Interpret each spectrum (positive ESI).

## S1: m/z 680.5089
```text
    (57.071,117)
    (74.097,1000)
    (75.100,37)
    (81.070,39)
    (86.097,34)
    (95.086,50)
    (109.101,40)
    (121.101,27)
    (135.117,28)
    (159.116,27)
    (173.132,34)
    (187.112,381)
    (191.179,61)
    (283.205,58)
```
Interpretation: Unknown. Eluted at 10.6 min.

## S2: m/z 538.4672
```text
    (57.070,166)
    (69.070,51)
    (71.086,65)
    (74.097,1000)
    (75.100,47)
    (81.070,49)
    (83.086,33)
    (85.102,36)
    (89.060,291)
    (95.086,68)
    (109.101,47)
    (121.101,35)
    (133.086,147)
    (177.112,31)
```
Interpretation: Composition C29H64NO7+; not identified further. Likely class: Organooxygen compounds. Eluted at 10.6 min.

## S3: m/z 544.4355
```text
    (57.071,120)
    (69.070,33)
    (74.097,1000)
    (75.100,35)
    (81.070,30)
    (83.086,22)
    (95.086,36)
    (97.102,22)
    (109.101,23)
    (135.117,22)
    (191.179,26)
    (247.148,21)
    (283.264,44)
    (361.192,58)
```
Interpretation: Composition C34H58NO4+; not identified further. Eluted at 10.7 min.

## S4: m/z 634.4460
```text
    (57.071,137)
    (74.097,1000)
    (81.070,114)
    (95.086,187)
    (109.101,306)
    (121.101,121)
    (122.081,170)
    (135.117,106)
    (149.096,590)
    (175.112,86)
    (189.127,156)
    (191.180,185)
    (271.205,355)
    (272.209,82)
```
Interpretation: Fragments: 271.205 C19H27O+, 191.180 C14H23+, 189.127 C13H17O+, 149.096 C10H13O+, 109.101 C8H13+, 95.086 C7H11+. Composition C40H60NO5+; not identified further. Eluted at 10.7 min.

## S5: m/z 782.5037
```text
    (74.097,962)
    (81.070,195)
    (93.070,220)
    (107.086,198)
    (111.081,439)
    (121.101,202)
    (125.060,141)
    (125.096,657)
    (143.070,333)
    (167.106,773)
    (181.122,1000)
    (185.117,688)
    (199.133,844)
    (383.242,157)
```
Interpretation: Composition C42H72NO12+; not identified further. Eluted at 10.8 min.

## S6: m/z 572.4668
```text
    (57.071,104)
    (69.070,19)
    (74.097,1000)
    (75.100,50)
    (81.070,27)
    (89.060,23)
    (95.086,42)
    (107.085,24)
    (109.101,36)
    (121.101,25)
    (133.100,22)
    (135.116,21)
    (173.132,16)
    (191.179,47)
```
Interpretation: Composition C36H62NO4+; not identified further. Eluted at 10.8 min.

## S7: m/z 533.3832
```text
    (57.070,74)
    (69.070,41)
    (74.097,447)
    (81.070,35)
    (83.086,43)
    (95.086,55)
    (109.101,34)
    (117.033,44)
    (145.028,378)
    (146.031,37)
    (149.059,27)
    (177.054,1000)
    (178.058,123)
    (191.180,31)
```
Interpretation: Unassigned. Eluted at 10.8 min.

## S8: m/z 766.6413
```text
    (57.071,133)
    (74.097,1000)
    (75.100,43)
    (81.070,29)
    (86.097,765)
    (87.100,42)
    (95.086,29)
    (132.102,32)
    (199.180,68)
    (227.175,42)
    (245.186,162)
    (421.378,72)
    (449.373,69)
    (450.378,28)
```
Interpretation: Unknown. Eluted at 10.8 min.

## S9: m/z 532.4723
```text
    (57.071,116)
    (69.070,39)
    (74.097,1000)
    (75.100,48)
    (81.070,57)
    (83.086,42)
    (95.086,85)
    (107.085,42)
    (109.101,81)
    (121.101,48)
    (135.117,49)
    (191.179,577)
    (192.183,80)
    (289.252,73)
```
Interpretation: Composition C34H62NO3+; not identified further. Eluted at 11.0 min.

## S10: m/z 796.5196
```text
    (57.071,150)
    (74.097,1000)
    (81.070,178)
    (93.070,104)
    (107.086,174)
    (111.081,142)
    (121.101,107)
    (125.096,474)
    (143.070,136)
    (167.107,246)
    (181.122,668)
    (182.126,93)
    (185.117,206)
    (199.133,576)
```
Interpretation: Composition C43H74NO12+; not identified further. Eluted at 11.0 min.

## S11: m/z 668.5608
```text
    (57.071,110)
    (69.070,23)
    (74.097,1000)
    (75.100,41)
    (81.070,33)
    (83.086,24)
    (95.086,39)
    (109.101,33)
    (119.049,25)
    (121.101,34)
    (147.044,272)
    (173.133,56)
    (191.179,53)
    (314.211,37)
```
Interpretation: No confident match or formula. Eluted at 11.0 min.

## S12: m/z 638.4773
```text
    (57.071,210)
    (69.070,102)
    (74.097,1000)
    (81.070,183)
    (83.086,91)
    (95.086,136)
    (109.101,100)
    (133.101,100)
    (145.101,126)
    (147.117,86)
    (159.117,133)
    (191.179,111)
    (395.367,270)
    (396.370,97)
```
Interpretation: Fragment formulas: 395.367 C29H47+, 81.070 C6H9+, 57.071 C4H9+. Composition C40H64NO5+; not identified further. Eluted at 11.0 min.

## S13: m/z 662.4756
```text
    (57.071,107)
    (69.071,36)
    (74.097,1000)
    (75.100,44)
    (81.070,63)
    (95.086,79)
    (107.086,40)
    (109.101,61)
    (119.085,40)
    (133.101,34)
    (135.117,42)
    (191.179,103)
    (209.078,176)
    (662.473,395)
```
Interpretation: Composition C40H65NNaO5+; not identified further. This ion alone may not settle the call. Eluted at 11.2 min.

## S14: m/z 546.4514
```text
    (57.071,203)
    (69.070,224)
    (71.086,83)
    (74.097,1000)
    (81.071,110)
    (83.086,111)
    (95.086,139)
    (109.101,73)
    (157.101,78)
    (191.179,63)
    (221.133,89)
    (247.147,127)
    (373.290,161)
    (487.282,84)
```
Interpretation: Composition C34H60NO4+; not identified further. Eluted at 11.2 min.

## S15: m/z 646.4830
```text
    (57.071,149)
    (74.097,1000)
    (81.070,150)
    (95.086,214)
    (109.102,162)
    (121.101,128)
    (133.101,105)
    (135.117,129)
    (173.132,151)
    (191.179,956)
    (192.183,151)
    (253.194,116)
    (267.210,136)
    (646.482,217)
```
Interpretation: Composition C42H64NO4+; not identified further. Eluted at 11.2 min.

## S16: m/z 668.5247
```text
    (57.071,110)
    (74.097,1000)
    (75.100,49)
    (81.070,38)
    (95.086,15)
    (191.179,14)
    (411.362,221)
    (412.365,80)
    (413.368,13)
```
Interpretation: No annotation. Eluted at 11.2 min.

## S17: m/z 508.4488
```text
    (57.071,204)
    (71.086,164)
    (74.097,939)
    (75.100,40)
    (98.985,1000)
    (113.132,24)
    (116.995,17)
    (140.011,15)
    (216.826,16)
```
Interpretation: Unknown. Eluted at 11.2 min.

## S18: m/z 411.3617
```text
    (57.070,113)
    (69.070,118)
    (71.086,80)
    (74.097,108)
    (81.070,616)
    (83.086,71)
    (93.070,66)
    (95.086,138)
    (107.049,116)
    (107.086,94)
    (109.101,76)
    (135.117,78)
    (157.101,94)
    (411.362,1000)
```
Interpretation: Composition C29H47O+; not identified further. Co-elutes with S16, which gives this ion as a fragment: possibly formed in the source. Eluted at 11.2 min.

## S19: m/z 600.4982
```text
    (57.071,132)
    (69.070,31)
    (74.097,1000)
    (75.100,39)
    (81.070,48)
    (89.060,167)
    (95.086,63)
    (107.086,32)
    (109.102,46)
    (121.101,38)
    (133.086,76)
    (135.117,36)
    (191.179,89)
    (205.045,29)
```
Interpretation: Main product ions: 191.179 C14H23+, 95.086 C7H11+, 57.071 C4H9+. Composition C38H66NO4+; not identified further. Eluted at 11.3 min.

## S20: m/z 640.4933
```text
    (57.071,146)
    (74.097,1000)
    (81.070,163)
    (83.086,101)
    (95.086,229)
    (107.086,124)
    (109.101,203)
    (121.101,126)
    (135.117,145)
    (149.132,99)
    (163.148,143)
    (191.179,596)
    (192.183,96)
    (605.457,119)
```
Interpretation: Fragments: 191.179 C14H23+, 163.148 C12H19+, 109.101 C8H13+, 95.086 C7H11+, 81.070 C6H9+, 57.071 C4H9+. Composition C40H66NO5+; not identified further. Eluted at 11.3 min.

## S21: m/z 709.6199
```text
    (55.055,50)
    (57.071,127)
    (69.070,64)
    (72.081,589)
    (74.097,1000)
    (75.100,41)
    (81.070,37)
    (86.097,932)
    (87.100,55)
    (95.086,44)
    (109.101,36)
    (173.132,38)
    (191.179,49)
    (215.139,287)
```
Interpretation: Unassigned. Eluted at 11.4 min.

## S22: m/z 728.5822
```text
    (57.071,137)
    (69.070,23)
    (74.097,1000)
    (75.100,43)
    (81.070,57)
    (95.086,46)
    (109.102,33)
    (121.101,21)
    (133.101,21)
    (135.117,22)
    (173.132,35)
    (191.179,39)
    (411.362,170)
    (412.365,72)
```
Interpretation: Unknown. Eluted at 11.4 min.

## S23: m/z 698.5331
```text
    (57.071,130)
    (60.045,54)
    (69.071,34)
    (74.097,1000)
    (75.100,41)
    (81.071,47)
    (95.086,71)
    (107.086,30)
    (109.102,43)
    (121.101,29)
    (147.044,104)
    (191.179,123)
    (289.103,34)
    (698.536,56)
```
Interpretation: Not annotated. Eluted at 11.5 min.

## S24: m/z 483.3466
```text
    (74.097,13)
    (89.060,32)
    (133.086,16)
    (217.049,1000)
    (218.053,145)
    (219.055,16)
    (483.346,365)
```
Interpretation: No confident match or formula. Eluted at 11.5 min.

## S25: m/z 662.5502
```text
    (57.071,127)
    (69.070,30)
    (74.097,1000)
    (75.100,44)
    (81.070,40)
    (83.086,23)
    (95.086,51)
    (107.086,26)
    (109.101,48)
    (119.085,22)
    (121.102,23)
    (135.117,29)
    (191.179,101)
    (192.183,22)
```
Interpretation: Unassigned. Eluted at 11.5 min.

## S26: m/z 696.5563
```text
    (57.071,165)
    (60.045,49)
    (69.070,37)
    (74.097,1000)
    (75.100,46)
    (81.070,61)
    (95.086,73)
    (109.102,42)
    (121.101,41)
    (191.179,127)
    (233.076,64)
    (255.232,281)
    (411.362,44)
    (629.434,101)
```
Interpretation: Unknown. Eluted at 11.5 min.

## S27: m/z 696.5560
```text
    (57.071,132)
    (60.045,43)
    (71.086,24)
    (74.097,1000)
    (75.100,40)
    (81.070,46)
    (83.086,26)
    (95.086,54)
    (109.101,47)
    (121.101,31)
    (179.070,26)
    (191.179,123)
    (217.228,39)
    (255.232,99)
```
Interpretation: No annotation. Eluted at 11.6 min.

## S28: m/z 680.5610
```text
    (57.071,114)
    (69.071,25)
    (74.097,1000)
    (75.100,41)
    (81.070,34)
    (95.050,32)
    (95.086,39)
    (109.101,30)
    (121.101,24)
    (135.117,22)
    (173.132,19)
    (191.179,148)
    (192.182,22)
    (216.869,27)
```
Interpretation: Unknown. Eluted at 11.9 min.

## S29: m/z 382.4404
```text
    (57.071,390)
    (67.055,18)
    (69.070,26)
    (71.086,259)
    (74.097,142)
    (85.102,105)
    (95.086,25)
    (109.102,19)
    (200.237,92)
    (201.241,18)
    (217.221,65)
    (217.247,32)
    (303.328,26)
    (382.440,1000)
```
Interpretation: Composition C26H56N+; not identified further. Eluted at 11.9 min.

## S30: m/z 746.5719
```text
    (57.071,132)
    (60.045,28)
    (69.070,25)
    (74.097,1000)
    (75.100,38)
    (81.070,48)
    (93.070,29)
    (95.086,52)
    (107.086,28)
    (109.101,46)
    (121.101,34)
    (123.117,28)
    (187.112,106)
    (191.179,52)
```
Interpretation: No annotation. Eluted at 11.9 min.

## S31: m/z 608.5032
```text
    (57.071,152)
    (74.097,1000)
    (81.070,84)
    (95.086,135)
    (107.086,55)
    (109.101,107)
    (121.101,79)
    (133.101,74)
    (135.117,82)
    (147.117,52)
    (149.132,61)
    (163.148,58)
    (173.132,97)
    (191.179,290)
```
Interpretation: Composition C40H66NO3+; not identified further. Eluted at 11.9 min.

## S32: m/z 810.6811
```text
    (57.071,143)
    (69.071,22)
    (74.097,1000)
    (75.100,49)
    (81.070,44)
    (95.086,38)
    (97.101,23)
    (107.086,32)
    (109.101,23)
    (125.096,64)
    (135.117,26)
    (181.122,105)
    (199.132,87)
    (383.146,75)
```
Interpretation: Unknown. Eluted at 12.0 min.

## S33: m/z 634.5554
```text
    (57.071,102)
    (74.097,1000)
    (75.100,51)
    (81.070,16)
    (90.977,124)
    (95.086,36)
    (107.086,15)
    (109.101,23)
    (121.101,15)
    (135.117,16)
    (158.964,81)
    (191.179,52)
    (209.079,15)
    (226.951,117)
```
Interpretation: Unknown. Eluted at 12.1 min.

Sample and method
Source given for the study: environmental samples
MS platform: Q Exactive HF
Preparation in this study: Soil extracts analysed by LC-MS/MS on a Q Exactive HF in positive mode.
Setting: forest
Material: forest soil
Method: positive mode LC-MS/MS, Q Exactive HF
Project: Tuebingen Forest Soil Meta-Metabolome
